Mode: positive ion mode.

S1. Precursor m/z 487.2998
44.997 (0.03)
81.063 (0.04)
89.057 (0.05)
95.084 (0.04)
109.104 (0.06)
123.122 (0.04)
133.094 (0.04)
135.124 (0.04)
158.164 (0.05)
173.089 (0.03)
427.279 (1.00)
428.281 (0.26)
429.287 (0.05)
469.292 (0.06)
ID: Ion C27H44NaO6+, likely [M+Na]+ of C27H44O6; structure open. Observed at 9.5 min.

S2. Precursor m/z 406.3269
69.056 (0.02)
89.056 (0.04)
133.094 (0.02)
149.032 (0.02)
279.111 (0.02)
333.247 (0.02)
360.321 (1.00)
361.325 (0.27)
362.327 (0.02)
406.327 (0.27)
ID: Composition C23H45NNaO3+; not identified further. This ion alone may not settle the call. Observed at 10.2 min.

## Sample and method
Sample origin: Taonia atomaria
Acquired on: LCMS-qTOF
Preparation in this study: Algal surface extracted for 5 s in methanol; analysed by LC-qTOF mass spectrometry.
Run details: material: algal surface extract; extract: methanol, 5 s surface dip
Project: Taonia atomaria EMPREINTES project
